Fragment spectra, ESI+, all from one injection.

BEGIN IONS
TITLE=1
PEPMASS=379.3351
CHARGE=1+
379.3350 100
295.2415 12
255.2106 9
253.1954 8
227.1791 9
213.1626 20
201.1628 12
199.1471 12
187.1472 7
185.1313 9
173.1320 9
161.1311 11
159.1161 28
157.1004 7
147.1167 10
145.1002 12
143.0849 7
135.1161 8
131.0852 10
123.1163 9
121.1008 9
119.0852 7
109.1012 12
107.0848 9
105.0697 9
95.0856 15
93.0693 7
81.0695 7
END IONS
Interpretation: Ion formula C28H43+; adduct and structure open. Estimated probability 0.92. Retention time: 15.0 min.
Fragment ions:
- m/z 379.3350 precursor
- m/z 295.2415 C22H31+ (loss of C6H12)
- m/z 255.2106 C19H27+
- m/z 253.1954 C19H25+
- m/z 227.1791 C17H23+
- m/z 201.1628 C15H21+
- m/z 199.1471 C15H19+
- m/z 187.1472 C14H19+
- m/z 173.1320 C13H17+
- m/z 159.1161 C12H15+
- m/z 157.1004 C12H13+
- m/z 147.1167 C11H15+
- m/z 145.1002 C11H13+
- m/z 143.0849 C11H11+
- m/z 131.0852 C10H11+
- m/z 123.1163 C9H15+
- m/z 119.0852 C9H11+
- m/z 109.1012 C8H13+
- m/z 107.0848 C8H11+
- m/z 105.0697 C8H9+
- m/z 95.0856 C7H11+
- m/z 93.0693 C7H9+
- m/z 81.0695 C6H9+

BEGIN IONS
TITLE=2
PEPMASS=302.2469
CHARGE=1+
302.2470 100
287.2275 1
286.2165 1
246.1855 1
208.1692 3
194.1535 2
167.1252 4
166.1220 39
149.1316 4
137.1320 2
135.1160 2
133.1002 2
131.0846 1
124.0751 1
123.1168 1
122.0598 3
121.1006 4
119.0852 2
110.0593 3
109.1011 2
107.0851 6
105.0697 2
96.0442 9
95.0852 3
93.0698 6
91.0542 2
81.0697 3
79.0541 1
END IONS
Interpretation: Ion C20H32NO+, likely [M+H]+ of C20H31NO; structure open. Estimated probability 0.92. Retention time: 14.3 min.
Fragment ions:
- m/z 302.2470 precursor
- m/z 208.1692 C13H22NO+ (loss of C7H10)
- m/z 194.1535 C12H20NO+
- m/z 166.1220 C10H16NO+
- m/z 149.1316 C11H17+
- m/z 137.1320 C10H17+
- m/z 133.1002 C10H13+
- m/z 122.0598 C7H8NO+
- m/z 110.0593 C6H8NO+
- m/z 109.1011 C8H13+
- m/z 107.0851 C8H11+
- m/z 105.0697 C8H9+
- m/z 96.0442 C5H6NO+
- m/z 95.0852 C7H11+
- m/z 93.0698 C7H9+
- m/z 91.0542 C7H7+
- m/z 81.0697 C6H9+

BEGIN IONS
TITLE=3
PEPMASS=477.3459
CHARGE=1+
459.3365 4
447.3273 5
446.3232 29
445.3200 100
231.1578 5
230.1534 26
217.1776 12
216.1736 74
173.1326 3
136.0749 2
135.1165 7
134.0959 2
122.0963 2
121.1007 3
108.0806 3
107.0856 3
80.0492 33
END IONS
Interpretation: Ion formula C31H45N2O2+; adduct and structure open. Estimated probability 0.94. Retention time: 15.1 min.
Fragment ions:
- m/z 445.3200 C30H41N2O+ (loss of CH4O)
- m/z 230.1534 C15H20NO+
- m/z 216.1736 C15H22N+
- m/z 80.0492 C5H6N+

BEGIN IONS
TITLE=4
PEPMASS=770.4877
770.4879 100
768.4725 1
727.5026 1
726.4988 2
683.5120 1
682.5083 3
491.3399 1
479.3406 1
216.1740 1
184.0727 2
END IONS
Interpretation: Unassigned. Retention time: 15.2 min.

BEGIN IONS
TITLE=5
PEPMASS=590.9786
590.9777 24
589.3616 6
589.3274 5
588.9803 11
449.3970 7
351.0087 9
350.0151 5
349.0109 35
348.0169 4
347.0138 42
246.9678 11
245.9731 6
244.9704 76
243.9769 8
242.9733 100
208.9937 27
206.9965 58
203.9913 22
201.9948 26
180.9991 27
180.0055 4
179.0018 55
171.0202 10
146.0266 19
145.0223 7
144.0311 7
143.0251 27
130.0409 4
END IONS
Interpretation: Not annotated. Retention time: 13.7 min.

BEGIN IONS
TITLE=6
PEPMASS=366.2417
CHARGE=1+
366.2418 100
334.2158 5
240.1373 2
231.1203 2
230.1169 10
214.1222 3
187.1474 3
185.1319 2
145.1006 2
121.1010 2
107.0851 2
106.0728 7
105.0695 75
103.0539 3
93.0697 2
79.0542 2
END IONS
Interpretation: Ion formula C24H32NO2+; adduct and structure open. Estimated probability 0.98. Retention time: 13.8 min.
Fragment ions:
- m/z 366.2418 precursor
- m/z 334.2158 C23H28NO+ (loss of CH4O)
- m/z 230.1169 C14H16NO2+
- m/z 214.1222 C14H16NO+
- m/z 187.1474 C14H19+
- m/z 105.0695 C8H9+
- m/z 103.0539 C8H7+

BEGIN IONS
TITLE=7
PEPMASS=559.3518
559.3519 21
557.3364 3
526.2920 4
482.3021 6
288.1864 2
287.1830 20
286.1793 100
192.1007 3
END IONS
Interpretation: Not annotated. Retention time: 15.2 min.

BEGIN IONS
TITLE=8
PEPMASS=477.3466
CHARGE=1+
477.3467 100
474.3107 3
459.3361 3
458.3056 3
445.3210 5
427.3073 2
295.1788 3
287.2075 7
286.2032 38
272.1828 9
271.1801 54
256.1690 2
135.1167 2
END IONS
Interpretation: Ion formula probably C31H45N2O2+. Estimated probability 0.51. Retention time: 14.1 min.
Fragment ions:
- m/z 477.3467 precursor
- m/z 459.3361 C31H43N2O+ (loss of H2O)
- m/z 445.3210 C30H41N2O+ (loss of CH4O)
- m/z 286.2032 C18H26N2O+•
- m/z 271.1801 C17H23N2O+

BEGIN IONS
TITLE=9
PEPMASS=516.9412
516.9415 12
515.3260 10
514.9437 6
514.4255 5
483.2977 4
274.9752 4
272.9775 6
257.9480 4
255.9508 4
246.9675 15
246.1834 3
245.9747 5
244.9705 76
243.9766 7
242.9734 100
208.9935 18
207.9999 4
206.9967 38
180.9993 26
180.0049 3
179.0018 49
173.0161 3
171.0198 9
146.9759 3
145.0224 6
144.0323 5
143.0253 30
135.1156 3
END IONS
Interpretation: No confident match or formula. Retention time: 14.6 min.

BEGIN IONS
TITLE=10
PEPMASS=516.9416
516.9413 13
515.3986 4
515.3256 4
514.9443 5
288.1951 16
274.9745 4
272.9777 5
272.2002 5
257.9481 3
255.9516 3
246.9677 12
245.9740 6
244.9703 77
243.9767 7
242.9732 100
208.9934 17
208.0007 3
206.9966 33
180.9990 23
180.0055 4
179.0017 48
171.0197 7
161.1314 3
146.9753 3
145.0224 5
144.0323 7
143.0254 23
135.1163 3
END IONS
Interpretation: Unknown. Retention time: 14.3 min.

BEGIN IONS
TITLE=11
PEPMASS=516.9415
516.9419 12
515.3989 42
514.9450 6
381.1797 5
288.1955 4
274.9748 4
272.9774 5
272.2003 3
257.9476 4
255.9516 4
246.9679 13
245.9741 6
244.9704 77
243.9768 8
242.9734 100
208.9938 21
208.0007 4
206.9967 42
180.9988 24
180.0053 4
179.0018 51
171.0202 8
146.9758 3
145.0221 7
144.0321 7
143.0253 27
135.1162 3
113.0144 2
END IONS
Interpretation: Not annotated. Retention time: 14.1 min.

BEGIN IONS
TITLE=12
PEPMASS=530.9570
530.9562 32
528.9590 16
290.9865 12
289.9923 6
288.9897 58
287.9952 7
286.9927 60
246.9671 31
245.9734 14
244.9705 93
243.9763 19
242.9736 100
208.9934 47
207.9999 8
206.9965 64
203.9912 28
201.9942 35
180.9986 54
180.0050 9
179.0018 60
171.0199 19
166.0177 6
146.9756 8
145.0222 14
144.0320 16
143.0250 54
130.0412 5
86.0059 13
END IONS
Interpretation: No confident match or formula. Retention time: 13.9 min.

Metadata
Source: Dysidea (sponge)
Preparation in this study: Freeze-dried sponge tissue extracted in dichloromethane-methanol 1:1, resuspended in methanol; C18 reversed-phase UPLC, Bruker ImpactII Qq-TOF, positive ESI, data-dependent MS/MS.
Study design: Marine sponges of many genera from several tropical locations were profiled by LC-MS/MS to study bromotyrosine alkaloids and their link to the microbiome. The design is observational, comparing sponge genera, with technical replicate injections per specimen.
Material: frozen sponge tissue
Extract: dichloromethane-methanol (1:1)
Setting: Solomon Islands
Method: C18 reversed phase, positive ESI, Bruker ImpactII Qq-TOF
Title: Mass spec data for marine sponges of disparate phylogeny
